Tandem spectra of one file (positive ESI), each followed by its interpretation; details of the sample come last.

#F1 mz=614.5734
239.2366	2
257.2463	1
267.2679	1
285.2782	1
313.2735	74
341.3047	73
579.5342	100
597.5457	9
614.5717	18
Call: Head-group and chain ions give diacylglycerol: DG 16:0_18:0, C37H72O5, [M+NH4]+. Observed at 8.4 min.
Peak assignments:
614.5717 C37H76NO5+ precursor
597.5457 C37H73O5+ (loss of NH3)
579.5342 C37H71O4+ (loss of H2O + NH3)
341.3047 C21H41O3+
313.2735 C19H37O3+

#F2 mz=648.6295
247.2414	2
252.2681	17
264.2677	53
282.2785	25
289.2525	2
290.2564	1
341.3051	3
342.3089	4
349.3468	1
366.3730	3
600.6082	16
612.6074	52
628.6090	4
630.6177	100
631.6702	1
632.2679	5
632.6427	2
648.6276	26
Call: Lipid: Cer 18:1;O2/24:1 (C42H81NO3, [M+H]+). Observed at 8.4 min.
Peak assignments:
648.6276 C42H82NO3+ precursor
630.6177 C42H80NO2+ (loss of H2O)
612.6074 C42H78NO+ (loss of 2 H2O)
600.6082 C41H78NO+ (loss of CH4O2)
282.2785 C18H36NO+
264.2677 C18H34N+
252.2681 C17H34N+

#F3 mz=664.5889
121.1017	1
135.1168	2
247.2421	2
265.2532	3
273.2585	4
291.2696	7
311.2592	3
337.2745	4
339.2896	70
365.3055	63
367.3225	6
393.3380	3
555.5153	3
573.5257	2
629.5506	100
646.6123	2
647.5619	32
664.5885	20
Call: diacylglycerol; DG 18:1_20:2; C41H74O5; [M+NH4]+. Observed at 8.2 min.
Peak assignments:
664.5885 C41H78NO5+ precursor
647.5619 C41H75O5+ (loss of NH3)
629.5506 C41H73O4+ (loss of H2O + NH3)
367.3225 C23H43O3+
365.3055 C23H41O3+
339.2896 C21H39O3+
337.2745 C21H37O3+
291.2696 C20H35O+

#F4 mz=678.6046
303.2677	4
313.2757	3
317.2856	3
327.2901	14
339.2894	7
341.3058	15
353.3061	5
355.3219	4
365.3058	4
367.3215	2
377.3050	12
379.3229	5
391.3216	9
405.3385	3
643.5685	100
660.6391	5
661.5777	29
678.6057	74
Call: Likely formula C42H76O5 ([M+NH4]+, ion C42H80NO5+). Likely class: Glycerolipids. Observed at 8.4 min.
Peak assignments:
678.6057 C42H80NO5+ precursor
661.5777 C42H77O5+ (loss of NH3)
643.5685 C42H75O4+ (loss of H2O + NH3)
391.3216 C25H43O3+
377.3050 C24H41O3+
365.3058 C23H41O3+
353.3061 C22H41O3+
341.3058 C21H41O3+
339.2894 C21H39O3+
327.2901 C20H39O3+
303.2677 C21H35O+

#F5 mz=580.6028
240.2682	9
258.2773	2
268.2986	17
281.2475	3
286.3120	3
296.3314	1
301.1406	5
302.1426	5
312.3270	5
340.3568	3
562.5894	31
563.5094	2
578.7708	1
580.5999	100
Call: Likely formula C38H77NO2 ([M+H]+, ion C38H78NO2+). Observed at 8.5 min.
Ranked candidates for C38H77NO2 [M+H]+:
N-[(2S,3R)-3-hydroxyoctadecan-2-yl]icosanamide, CCCCCCCCCCCCCCCCCCCC(=O)NC(C)C(O)CCCCCCCCCCCCCCC, p=29%
N-(1-hydroxyoctadecan-2-yl)icosanamide, CCCCCCCCCCCCCCCCCCCC(=O)NC(CO)CCCCCCCCCCCCCCCC, p=10%
none of these, p=61%
Peak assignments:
580.5999 C38H78NO2+ precursor
562.5894 C38H76NO+ (loss of H2O)
340.3568 C22H46NO+
312.3270 C20H42NO+
281.2475 C18H33O2+
268.2986 C18H38N+
258.2773 C16H36NO+
240.2682 C16H34N+

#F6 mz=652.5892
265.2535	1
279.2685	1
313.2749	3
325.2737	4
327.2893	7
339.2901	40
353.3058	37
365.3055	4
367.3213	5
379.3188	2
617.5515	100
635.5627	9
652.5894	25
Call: Fragments are those of a diacylglycerol. Mass fits DG 18:1_19:1, C40H74O5, as [M+NH4]+. Observed at 8.3 min.
Peak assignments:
652.5894 C40H78NO5+ precursor
635.5627 C40H75O5+ (loss of NH3)
617.5515 C40H73O4+ (loss of H2O + NH3)
367.3213 C23H43O3+
365.3055 C23H41O3+
353.3058 C22H41O3+
339.2901 C21H39O3+
327.2893 C20H39O3+

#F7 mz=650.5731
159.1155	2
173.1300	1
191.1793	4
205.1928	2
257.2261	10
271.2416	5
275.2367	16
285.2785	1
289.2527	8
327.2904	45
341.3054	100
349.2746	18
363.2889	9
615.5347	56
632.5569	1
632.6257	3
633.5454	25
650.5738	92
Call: diacylglycerol; DG 37:3; C40H72O5; [M+NH4]+. Observed at 8.2 min.
Peak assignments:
650.5738 C40H76NO5+ precursor
633.5454 C40H73O5+ (loss of NH3)
615.5347 C40H71O4+ (loss of H2O + NH3)
363.2889 C23H39O3+
349.2746 C22H37O3+
341.3054 C21H41O3+
327.2904 C20H39O3+
289.2527 C20H33O+
275.2367 C19H31O+
271.2416 C20H31+
257.2261 C19H29+

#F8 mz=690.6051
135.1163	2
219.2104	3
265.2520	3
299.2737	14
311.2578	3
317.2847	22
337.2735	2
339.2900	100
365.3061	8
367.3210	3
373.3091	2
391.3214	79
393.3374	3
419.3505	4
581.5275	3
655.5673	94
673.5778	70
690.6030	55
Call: [M+NH4]+ of DG 18:1_22:3, C43H76O5 (rule-based lipid annotation). Observed at 8.3 min.
Peak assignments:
690.6030 C43H80NO5+ precursor
673.5778 C43H77O5+ (loss of NH3)
655.5673 C43H75O4+ (loss of H2O + NH3)
391.3214 C25H43O3+
365.3061 C23H41O3+
339.2900 C21H39O3+
317.2847 C22H37O+
299.2737 C22H35+

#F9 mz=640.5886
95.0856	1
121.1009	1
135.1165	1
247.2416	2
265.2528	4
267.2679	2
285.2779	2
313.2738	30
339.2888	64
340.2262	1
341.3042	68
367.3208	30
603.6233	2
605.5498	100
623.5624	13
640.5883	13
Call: diacylglycerol; DG 36:1; C39H74O5; [M+NH4]+. Observed at 8.4 min.
Peak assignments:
640.5883 C39H78NO5+ precursor
623.5624 C39H75O5+ (loss of NH3)
605.5498 C39H73O4+ (loss of H2O + NH3)
367.3208 C23H43O3+
341.3042 C21H41O3+
339.2888 C21H39O3+
313.2738 C19H37O3+

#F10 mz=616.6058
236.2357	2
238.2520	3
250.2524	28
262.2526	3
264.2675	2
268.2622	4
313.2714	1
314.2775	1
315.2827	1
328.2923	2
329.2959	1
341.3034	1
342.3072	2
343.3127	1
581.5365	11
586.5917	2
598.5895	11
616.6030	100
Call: Likely formula C41H79NO3 ([M+H-H2O]+, ion C41H78NO2+). Likely class: Sphingolipids. Observed at 8.3 min.
Peak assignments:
616.6030 C41H78NO2+ precursor
598.5895 C41H76NO+ (loss of H2O)
586.5917 C40H76NO+ (loss of CH2O)
268.2622 C17H34NO+
264.2675 C18H34N+
262.2526 C18H32N+
250.2524 C17H32N+
238.2520 C16H32N+
236.2357 C16H30N+

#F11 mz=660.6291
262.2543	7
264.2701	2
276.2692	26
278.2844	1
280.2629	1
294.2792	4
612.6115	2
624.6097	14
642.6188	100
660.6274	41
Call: Likely formula C43H81NO3 ([M+H]+, ion C43H82NO3+). Likely class: Sphingolipids. Observed at 8.4 min.
Peak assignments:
660.6274 C43H82NO3+ precursor
642.6188 C43H80NO2+ (loss of H2O)
624.6097 C43H78NO+ (loss of 2 H2O)
276.2692 C19H34N+

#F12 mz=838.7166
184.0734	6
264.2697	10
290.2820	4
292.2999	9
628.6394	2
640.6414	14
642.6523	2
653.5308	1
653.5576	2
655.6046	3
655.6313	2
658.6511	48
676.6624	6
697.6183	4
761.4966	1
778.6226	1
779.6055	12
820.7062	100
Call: Likely formula C50H95NO8 ([M+H]+, ion C50H96NO8+). Likely class: Sphingolipids. Observed at 8.4 min.
Peak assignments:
820.7062 C50H94NO7+ (loss of H2O)
676.6624 C44H86NO3+
658.6511 C44H84NO2+
640.6414 C44H82NO+
292.2999 C20H38N+
264.2697 C18H34N+

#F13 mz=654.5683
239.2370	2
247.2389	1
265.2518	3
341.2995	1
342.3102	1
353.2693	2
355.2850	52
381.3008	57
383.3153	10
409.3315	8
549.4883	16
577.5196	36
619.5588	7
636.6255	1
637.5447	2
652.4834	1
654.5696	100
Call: Likely formula C39H72O6 ([M+NH4]+, ion C39H76NO6+). Likely class: Glycerolipids. Observed at 8.4 min.
Peak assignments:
654.5696 C39H76NO6+ precursor
577.5196 C37H69O4+ (loss of C2H7NO2)
549.4883 C35H65O4+
409.3315 C25H45O4+
383.3153 C23H43O4+
381.3008 C23H41O4+
355.2850 C21H39O4+
353.2693 C21H37O4+
265.2518 C18H33O+

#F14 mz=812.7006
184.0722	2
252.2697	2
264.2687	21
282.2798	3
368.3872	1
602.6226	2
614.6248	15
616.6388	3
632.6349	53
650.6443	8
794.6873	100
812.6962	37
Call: Likely formula C48H93NO8 ([M+H]+, ion C48H94NO8+). Likely class: Sphingolipids. Observed at 8.4 min.
Peak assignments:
812.6962 C48H94NO8+ precursor
794.6873 C48H92NO7+ (loss of H2O)
650.6443 C42H84NO3+
632.6349 C42H82NO2+
614.6248 C42H80NO+
264.2687 C18H34N+

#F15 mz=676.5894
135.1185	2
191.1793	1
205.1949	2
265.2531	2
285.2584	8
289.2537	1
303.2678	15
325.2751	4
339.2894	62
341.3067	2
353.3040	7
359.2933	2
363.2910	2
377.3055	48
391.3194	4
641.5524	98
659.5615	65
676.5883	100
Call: diacylglycerol; DG 18:1_21:3; C42H74O5; [M+NH4]+. Observed at 8.1 min.
Peak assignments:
676.5883 C42H78NO5+ precursor
659.5615 C42H75O5+ (loss of NH3)
641.5524 C42H73O4+ (loss of H2O + NH3)
391.3194 C25H43O3+
377.3055 C24H41O3+
353.3040 C22H41O3+
339.2894 C21H39O3+
325.2751 C20H37O3+
303.2678 C21H35O+
285.2584 C21H33+

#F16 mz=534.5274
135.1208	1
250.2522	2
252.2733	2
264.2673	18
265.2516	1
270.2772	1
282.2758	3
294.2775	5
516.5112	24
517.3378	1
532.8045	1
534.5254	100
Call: Head-group and chain ions give ceramide: Cer 18:1;O2/17:0, C35H69NO3, [M+H-H2O]+. Observed at 8.5 min.
Peak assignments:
534.5254 C35H68NO2+ precursor
516.5112 C35H66NO+ (loss of H2O)
294.2775 C19H36NO+
264.2673 C18H34N+
250.2522 C17H32N+

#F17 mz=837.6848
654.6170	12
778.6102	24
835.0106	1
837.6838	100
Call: Lipid SM 42:1;O2 (C47H95N2O6P, [M+Na]+); chains and positions are not fixed. Observed at 8.2 min.
Peak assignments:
837.6838 C47H95N2NaO6P+ precursor
778.6102 C44H86NNaO6P+ (loss of C3H9N)

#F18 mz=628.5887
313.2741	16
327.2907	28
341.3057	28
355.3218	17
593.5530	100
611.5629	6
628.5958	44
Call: [M+NH4]+ of DG 35:0, C38H74O5 (rule-based lipid annotation). Observed at 8.6 min.
Peak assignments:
611.5629 C38H75O5+ (loss of NH3)
593.5530 C38H73O4+ (loss of H2O + NH3)
355.3218 C22H43O3+
341.3057 C21H41O3+
327.2907 C20H39O3+
313.2741 C19H37O3+

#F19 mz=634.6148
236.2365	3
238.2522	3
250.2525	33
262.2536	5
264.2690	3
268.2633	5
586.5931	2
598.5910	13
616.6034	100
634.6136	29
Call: Likely formula C41H79NO3 ([M+H]+, ion C41H80NO3+). Observed at 8.3 min.
Peak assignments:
634.6136 C41H80NO3+ precursor
616.6034 C41H78NO2+ (loss of H2O)
598.5910 C41H76NO+ (loss of 2 H2O)
268.2633 C17H34NO+
262.2536 C18H32N+
250.2525 C17H32N+

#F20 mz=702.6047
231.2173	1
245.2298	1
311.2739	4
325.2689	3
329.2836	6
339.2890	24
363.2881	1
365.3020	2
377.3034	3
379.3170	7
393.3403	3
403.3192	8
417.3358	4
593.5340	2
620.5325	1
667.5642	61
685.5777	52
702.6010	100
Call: Fragments are those of a diacylglycerol. Mass fits DG 18:1_23:4, C44H76O5, as [M+NH4]+. Observed at 8.3 min.
Peak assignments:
702.6010 C44H80NO5+ precursor
685.5777 C44H77O5+ (loss of NH3)
667.5642 C44H75O4+ (loss of H2O + NH3)
417.3358 C27H45O3+
403.3192 C26H43O3+
377.3034 C24H41O3+
339.2890 C21H39O3+
329.2836 C23H37O+
311.2739 C23H35+

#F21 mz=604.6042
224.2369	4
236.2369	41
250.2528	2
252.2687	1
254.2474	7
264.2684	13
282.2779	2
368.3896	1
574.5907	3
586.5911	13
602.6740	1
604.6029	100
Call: Ion formula C40H78NO2+; adduct and structure open. Likely class: Sphingolipids. Observed at 8.5 min.
Peak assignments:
604.6029 C40H78NO2+ precursor
586.5911 C40H76NO+ (loss of H2O)
574.5907 C39H76NO+ (loss of CH2O)
282.2779 C18H36NO+
264.2684 C18H34N+
254.2474 C16H32NO+
250.2528 C17H32N+
236.2369 C16H30N+
224.2369 C15H30N+

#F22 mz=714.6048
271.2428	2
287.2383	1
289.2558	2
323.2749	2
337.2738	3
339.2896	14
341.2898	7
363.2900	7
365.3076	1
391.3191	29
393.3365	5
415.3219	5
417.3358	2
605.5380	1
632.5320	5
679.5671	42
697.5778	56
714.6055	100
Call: [M+NH4]+ of DG 42:6, C45H76O5 (rule-based lipid annotation). Observed at 8.2 min.
Peak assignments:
714.6055 C45H80NO5+ precursor
697.5778 C45H77O5+ (loss of NH3)
679.5671 C45H75O4+ (loss of H2O + NH3)
415.3219 C27H43O3+
393.3365 C25H45O3+
391.3191 C25H43O3+
363.2900 C23H39O3+
339.2896 C21H39O3+
337.2738 C21H37O3+
323.2749 C24H35+

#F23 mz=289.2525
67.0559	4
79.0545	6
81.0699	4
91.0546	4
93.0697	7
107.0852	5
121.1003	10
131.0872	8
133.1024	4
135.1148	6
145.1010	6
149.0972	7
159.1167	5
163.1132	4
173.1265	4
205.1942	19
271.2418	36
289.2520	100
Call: Ion formula C20H33O+; adduct and structure open. Likely class: Fatty Acyls. Observed at 8.4 min.
Peak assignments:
289.2520 C20H33O+ precursor
271.2418 C20H31+ (loss of H2O)
205.1942 C15H25+ (loss of C5H8O)
159.1167 C12H15+
145.1010 C11H13+
121.1003 C9H13+
107.0852 C8H11+
93.0697 C7H9+
91.0546 C7H7+
81.0699 C6H9+
79.0545 C6H7+

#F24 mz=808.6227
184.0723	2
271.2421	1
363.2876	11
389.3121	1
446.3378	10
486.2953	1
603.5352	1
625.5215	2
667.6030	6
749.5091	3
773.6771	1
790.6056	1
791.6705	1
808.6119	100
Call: Ion formula C47H87NO7P+; adduct and structure open. Likely class: Glycerophospholipids. Observed at 8.1 min.
Peak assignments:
808.6119 C47H87NO7P+ precursor
790.6056 C47H85NO6P+ (loss of H2O)
667.6030 C45H79O3+
603.5352 C39H71O4+
486.2953 C25H45NO6P+
446.3378 C24H49NO4P+
363.2876 C23H39O3+
271.2421 C20H31+
184.0723 C5H15NO4P+

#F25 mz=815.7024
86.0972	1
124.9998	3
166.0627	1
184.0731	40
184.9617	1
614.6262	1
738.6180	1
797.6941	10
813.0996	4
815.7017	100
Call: [M+H]+ of SM 42:1;O2, C47H95N2O6P (rule-based lipid annotation). Observed at 8.2 min.
Peak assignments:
815.7017 C47H96N2O6P+ precursor
184.0731 C5H15NO4P+
124.9998 C2H6O4P+

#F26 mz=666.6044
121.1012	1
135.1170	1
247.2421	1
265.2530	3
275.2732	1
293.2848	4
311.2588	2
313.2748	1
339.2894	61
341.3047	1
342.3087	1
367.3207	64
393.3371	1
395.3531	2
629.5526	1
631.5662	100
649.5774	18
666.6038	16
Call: [M+NH4]+ of DG 18:1_20:1, C41H76O5 (rule-based lipid annotation). Observed at 8.5 min.
Peak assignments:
666.6038 C41H80NO5+ precursor
649.5774 C41H77O5+ (loss of NH3)
631.5662 C41H75O4+ (loss of H2O + NH3)
367.3207 C23H43O3+
339.2894 C21H39O3+

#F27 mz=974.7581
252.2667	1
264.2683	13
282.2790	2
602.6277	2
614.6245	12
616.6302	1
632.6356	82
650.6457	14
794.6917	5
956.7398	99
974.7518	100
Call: Likely formula C54H103NO13 ([M+H]+, ion C54H104NO13+). Likely class: Sphingolipids. Observed at 8.2 min.
Peak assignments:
974.7518 C54H104NO13+ precursor
956.7398 C54H102NO12+ (loss of H2O)
650.6457 C42H84NO3+
632.6356 C42H82NO2+
614.6245 C42H80NO+
264.2683 C18H34N+

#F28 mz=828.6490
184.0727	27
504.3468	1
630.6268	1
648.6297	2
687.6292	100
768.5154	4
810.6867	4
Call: Ion formula C47H91NO8P+; adduct and structure open. Likely class: Glycerophospholipids. Observed at 8.4 min.
Peak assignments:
687.6292 C45H83O4+
184.0727 C5H15NO4P+

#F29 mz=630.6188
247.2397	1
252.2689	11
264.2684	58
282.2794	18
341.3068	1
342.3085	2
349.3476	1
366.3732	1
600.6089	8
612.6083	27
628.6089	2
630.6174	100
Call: Ion formula C42H80NO2+; adduct and structure open. Likely class: Sphingolipids. Observed at 8.4 min.
Peak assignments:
630.6174 C42H80NO2+ precursor
612.6083 C42H78NO+ (loss of H2O)
600.6089 C41H78NO+ (loss of CH2O)
282.2794 C18H36NO+
264.2684 C18H34N+
252.2689 C17H34N+

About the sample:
Organism or sample type: Homo sapiens
Treatment: BSA-oleate
Material: HuH-7_Lok liver cell line cells
Medium: delipidated serum DMEM
Dose: 200 µM oleate for 24 h
Genotype: TM6SF2 knockdown (shRNA)
Strain: HuH-7_Lok
Dataset: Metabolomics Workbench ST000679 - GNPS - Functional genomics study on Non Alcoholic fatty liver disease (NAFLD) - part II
